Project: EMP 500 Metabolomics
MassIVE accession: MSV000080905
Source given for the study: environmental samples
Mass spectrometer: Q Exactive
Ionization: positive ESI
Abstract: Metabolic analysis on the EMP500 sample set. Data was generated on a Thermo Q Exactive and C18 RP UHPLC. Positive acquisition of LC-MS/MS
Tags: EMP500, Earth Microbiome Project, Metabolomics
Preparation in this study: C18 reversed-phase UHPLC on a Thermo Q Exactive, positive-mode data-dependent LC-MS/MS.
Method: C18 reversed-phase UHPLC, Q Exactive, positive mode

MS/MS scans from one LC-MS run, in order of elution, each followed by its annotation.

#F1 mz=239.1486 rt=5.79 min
- +++, >30%: 73.029 [C3H5O2+ (C7H18O4 lost)],89.060 [C4H9O2+ (C6H14O4 lost)],133.086 [C6H13O3+ (C4H10O3 lost)]
- ++, 10-30%: 195.123 [C8H19O5+ (C2H4O lost)]
- +, <10%: 80.948,87.044 [C4H7O2+ (C6H16O4 lost)],90.977,151.097 [C6H15O4+ (C4H8O2 lost)],177.113 [C8H17O4+ (C2H6O2 lost)],239.150 [C10H23O6+ precursor]
-> The ion is C10H23O6+. Likely class: Organooxygen compounds. (p = 1.00)

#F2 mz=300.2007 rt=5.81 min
- +++, >30%: 89.060 [C4H9O2+],133.086 [C6H13O3+ (C6H17NO4 lost)],283.175 [C12H27O7+ (NH3 lost)]
- ++, 10-30%: 177.112
-> C12H26O7, seen as [M+NH4]+; assigned to Hexaethylene glycol, OCCOCCOCCOCCOCCOCCO. Likely class: Organooxygen compounds. (p = 0.95).
Possible structures for C12H26O7 [M+NH4]+ (probability): Hexaethylene glycol, OCCOCCOCCOCCOCCOCCO 0.95; none of these 0.05

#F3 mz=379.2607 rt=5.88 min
- +++, >30%: 98.984 [H4O4P+],155.010 [C3H8O5P+]
- ++, 10-30%: 57.070 [C4H9+],71.086 [C5H11+]
- +, <10%: 57.034 [C3H5O+],73.029 [C3H5O2+],85.101 [C6H13+]
-> Ion C19H40O5P+, likely [M+H]+ of C19H39O5P; structure open. (p = 0.98)

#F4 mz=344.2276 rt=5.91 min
- +++, >30%: 89.060 [C4H9O2+],133.086 [C6H13O3+]
- ++, 10-30%: 177.112 [C8H17O4+ (C6H17NO4 lost)],327.201 [C14H31O8+ (NH3 lost)]
- +, <10%: 80.948,82.945,87.044 [C4H7O2+],239.149 [C10H23O6+ (C4H11NO2 lost)],328.203
-> C14H30O8, seen as [M+NH4]+; assigned to heptaethylene glycol, OCCOCCOCCOCCOCCOCCOCCO. Likely class: Organooxygen compounds. (p = 0.96).
Possible structures for C14H30O8 [M+NH4]+ (probability): heptaethylene glycol, OCCOCCOCCOCCOCCOCCOCCO 0.96; none of these 0.04

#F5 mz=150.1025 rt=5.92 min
- +++, >30%: 150.102 [C8H12N3+ precursor]
- ++, 10-30%: 68.050 [C4H6N+ (C4H6N2 lost)],89.060,109.076 [C6H9N2+ (C2H3N lost)],110.060,110.084,133.076 [C8H9N2+ (NH3 lost)]
- +, <10%: 56.050 [C3H6N+ (C5H6N2 lost)],81.045 [C4H5N2+ (C4H7N lost)],82.065 [C5H8N+ (C3H4N2 lost)],83.060 [C4H7N2+ (C4H5N lost)],86.060,87.004,87.044,104.070,105.069,106.073,107.060 [C6H7N2+ (C2H5N lost)],108.055 [C5H6N3+ (C3H6 lost)],108.080 [C7H10N+ (CH2N2 lost)],109.039,122.071 [C6H8N3+ (C2H4 lost)],123.091 [C7H11N2+ (HCN lost)],124.075,126.066,127.049,132.065,134.071 [C7H8N3+ (CH4 lost)]
-> The ion is C8H12N3+. (p = 1.00)

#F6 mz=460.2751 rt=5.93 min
- +++, >30%: 73.029 [C3H5O2+],89.060 [C4H9O2+],133.086 [C6H13O3+]
- ++, 10-30%: 177.113
- +, <10%: 80.948,82.945,205.109,415.256 [C18H39O10+ (CH3NO lost)]
-> Ion C19H42NO11+, likely [M+NH4]+ of C19H38O11; structure open. Likely class: Carboxylic acids and derivatives. (p = 0.96).
Possible structures for C19H38O11 [M+NH4]+ (probability): O=COCCOCCOCCOCCOCCOCCOCCOCCOCCO (in silico) 0.21; none of these 0.79

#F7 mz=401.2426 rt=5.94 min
- +++, >30%: 401.243 [C19H39NaO5P+ precursor]
- ++, 10-30%: 73.029 [C3H5O2+],89.060
- +, <10%: 80.948,84.886,133.086,178.223,184.889,237.083,329.791,354.013
-> Ion C19H39NaO5P+, likely [M+Na]+ of C19H39O5P; structure open. Another ion of the same compound would help confirm this. (p = 0.91)

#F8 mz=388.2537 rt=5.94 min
- +++, >30%: 89.060 [C4H9O2+],133.086 [C6H13O3+]
- ++, 10-30%: 177.112 [C8H17O4+],371.228 [C16H35O9+ (NH3 lost)]
- +, <10%: 80.948,87.044 [C4H7O2+]
-> [M+NH4]+ of C16H34O9: Octaethylene glycol, OCCOCCOCCOCCOCCOCCOCCOCCO, or an isomer much like it. Likely class: Organooxygen compounds. (p = 0.92).
Possible structures for C16H34O9 [M+NH4]+ (probability): Octaethylene glycol, OCCOCCOCCOCCOCCOCCOCCOCCO 0.45; none of these 0.55

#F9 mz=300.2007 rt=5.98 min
- +++, >30%: 89.060 [C4H9O2+],133.086 [C6H13O3+ (C6H17NO4 lost)],283.175 [C12H27O7+ (NH3 lost)]
- ++, 10-30%: 177.112
- +, <10%: 87.044 [C4H7O2+],239.149 [C10H23O6+ (C2H7NO lost)]
-> C12H26O7, seen as [M+NH4]+; assigned to Hexaethylene glycol, OCCOCCOCCOCCOCCOCCO. Likely class: Organooxygen compounds. (p = 0.95).
Possible structures for C12H26O7 [M+NH4]+ (probability): Hexaethylene glycol, OCCOCCOCCOCCOCCOCCO 0.95; none of these 0.05
